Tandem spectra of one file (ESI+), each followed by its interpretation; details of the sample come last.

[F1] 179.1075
81.0705 58 C6H9+
91.0548 181 C7H7+
93.0705 106 C7H9+
95.0497 69 C6H7O+
95.0861 73 C7H11+
105.0704 142 C8H9+
107.0860 150 C8H11+
117.0702 87 C9H9+
119.0859 292 C9H11+
121.0651 69 C8H9O+
121.1015 109 C9H13+
123.0808 59 C8H11O+
131.0858 52 C10H11+
133.1014 621 C10H13+
134.1046 57
135.0806 62 C9H11O+
135.1170 228 C10H15+
137.0963 56 C9H13O+
143.0857 129 C11H11+
147.0807 72 C10H11O+
151.0756 62 C9H11O2+
151.1119 190 C10H15O+
161.0962 686 C11H13O+
162.0995 68
163.1119 206
177.0913 153
177.1275 144
179.1069 1000 C11H15O2+ (precursor)
The ion is C11H15O2+. tR 8.0 min.

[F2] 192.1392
91.0548 36 C7H7+
93.0706 29 C7H9+
100.0762 48 C5H10NO+
105.0704 67 C8H9+
107.0860 40 C8H11+
119.0495 671 C8H7O+
119.0859 66 C9H11+
120.0528 50
121.1014 30 C9H13+
131.0857 116 C10H11+
133.0650 74 C9H9O+
133.1013 117 C10H13+
135.0806 46 C9H11O+
145.1013 69 C11H13+
147.0806 53 C10H11O+
147.1171 63 C11H15+
149.0602 27
149.0963 44 C10H13O+
151.0757 29
159.0804 29
161.0599 35
163.0755 58
163.1117 55 C11H15O+
165.0910 37
173.0963 34
175.1126 38 C12H15O+
190.1309 132
192.1384 1000 C12H18NO+ (precursor)
The ion is C12H18NO+. tR 8.0 min.

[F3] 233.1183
119.0859 89 C9H11+
131.0858 111 C10H11+
135.0807 88 C9H11O+
143.0858 85 C11H11+
145.0650 110 C10H9O+
145.1014 200 C11H13+
147.0808 92 C10H11O+
149.0600 213 C9H9O2+
157.1015 93 C12H13+
159.0807 138 C11H11O+
159.1171 182 C12H15+
161.0963 122 C11H13O+
171.1171 127 C13H15+
173.0600 133 C11H9O2+
173.0964 444 C12H13O+
173.1328 162
175.0757 144 C11H11O2+
175.1120 132 C12H15O+
187.1121 148 C13H15O+
189.0913 88 C12H13O2+
191.1069 107 C12H15O2+
201.0913 114 C13H13O2+
203.1070 96 C13H15O2+
205.1226 230 C13H17O2+
215.1071 158 C14H15O2+
231.1023 190
231.1383 236
233.1176 1000 C14H17O3+ (precursor)
The ion is C14H17O3+. tR 7.9 min.

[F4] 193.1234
91.0548 35
93.0704 41 C7H9+
100.0762 64
105.0704 56 C8H9+
107.0859 32
119.0495 1000 C8H7O+
119.0859 65 C9H11+
120.0528 82
131.0858 44 C10H11+
133.0650 57 C9H9O+
133.1014 104 C10H13+
135.0806 50 C9H11O+
147.0806 47 C10H11O+
147.1170 63 C11H15+
149.0964 40
151.0756 30
161.0599 38
165.0913 38
175.1121 53 C12H15O+
191.1068 84
193.1225 166 C12H17O2+ (precursor)
The ion is C12H17O2+. tR 7.9 min.

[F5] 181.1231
79.0548 5
81.0705 10 C6H9+
93.0705 14 C7H9+
95.0860 32 C7H11+
107.0860 45 C8H11+
109.1017 5 C8H13+
119.0858 9 C9H11+
121.0650 6
121.1015 34 C9H13+
123.0806 13 C8H11O+
125.0599 9 C7H9O2+
133.1013 6
135.1170 135 C10H15+
136.1203 13
137.1325 7 C10H17+
139.0755 25 C8H11O2+
145.1013 20 C11H13+
153.1277 7 C10H17O+
163.1119 114 C11H15O+
164.1152 14
181.1225 1000 C11H17O2+ (precursor)
C11H16O2, seen as [M+H]+. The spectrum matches Dihydroactinidiolide, C1(C)(C)CCCC2(C)OC(=O)C=C12 (MSI level 2). (Organoheterocyclic compounds / Benzofurans). tR 7.9 min.

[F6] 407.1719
199.1119 192 C14H15O+
227.1068 212 C15H15O2+
231.1021 188 C14H15O3+
241.1221 182 C16H17O2+
255.1017 170 C16H15O3+
255.1383 181 C17H19O2+
259.1331 163 C16H19O3+
269.1173 210 C17H17O3+
271.1326 207 C17H19O3+
283.1331 163 C18H19O3+
285.1491 160 C18H21O3+
287.1279 215 C17H19O4+
299.1283 159 C18H19O4+
301.1435 202 C18H21O4+
313.1435 159 C19H21O4+
315.1222 156 C18H19O5+
317.1376 182 C18H21O5+
329.1381 208 C19H21O5+
331.1538 172 C19H23O5+
347.1477 251
375.1434 264 C20H23O7+
375.1805 162
389.1580 181
389.1952 162
391.1756 178
405.1547 201
405.1877 211
407.1687 1000 C21H27O8+ (precursor)
The ion is C21H27O8+. tR 7.9 min.

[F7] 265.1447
81.0705 121 C6H9+
119.0859 123 C9H11+
125.0600 158 C7H9O2+
133.1014 111 C10H13+
135.0806 104 C9H11O+
145.1013 119 C11H13+
147.0806 107 C10H11O+
149.0599 450 C9H9O2+
159.0806 110 C11H11O+
159.1170 117 C12H15+
161.0963 131 C11H13O+
173.0964 114 C12H13O+
177.0913 162 C11H13O2+
187.1120 198 C13H15O+
189.0912 158 C12H13O2+
191.1069 146 C12H15O2+
203.1069 128 C13H15O2+
205.0863 257 C12H13O3+
205.1225 665 C13H17O2+
207.1018 159 C12H15O3+
207.1381 149 C13H19O2+
215.1071 159 C14H15O2+
233.0815 113
233.1174 1000 C14H17O3+
234.1214 141
235.1332 196 C14H19O3+
263.1643 138
265.1432 812 C15H21O4+ (precursor)
The ion is C15H21O4+. tR 7.9 min.

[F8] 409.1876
173.0967 380 C12H13O+
203.1068 463 C13H15O2+
213.0912 379 C14H13O2+
215.1071 448 C14H15O2+
229.1229 376 C15H17O2+
231.1019 422 C14H15O3+
241.1228 359 C16H17O2+
243.1013 449 C15H15O3+
243.1385 430 C16H19O2+
245.1175 426 C15H17O3+
257.1178 546 C16H17O3+
271.1324 473 C17H19O3+
273.1126 406 C16H17O4+
289.1425 364 C17H21O4+
299.1284 547 C18H19O4+
303.1220 430 C17H19O5+
313.1431 424 C19H21O4+
315.1592 526 C19H23O4+
317.1374 490 C18H21O5+
331.1529 651 C19H23O5+
349.1639 360 C19H25O6+
359.1488 553 C20H23O6+
361.1650 383 C20H25O6+
375.1814 370
377.1599 526 C20H25O7+
391.1749 432 C21H27O7+
393.1903 367
409.1848 1000 C21H29O8+ (precursor)
Best ion formula, uncertain: C21H29O8+. tR 7.9 min.

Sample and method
Listed for the study as a whole: Synechococcus, environmental samples
Mass spectrometer: Q Exactive HF-X
Preparation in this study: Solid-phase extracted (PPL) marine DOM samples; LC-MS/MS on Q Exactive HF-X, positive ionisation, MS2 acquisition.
Method: positive mode, MS2, Q Exactive HF-X
Project: DOM Interlab-LCMS 2021 - lab 18
Keywords: DOM, Interlab LCMS
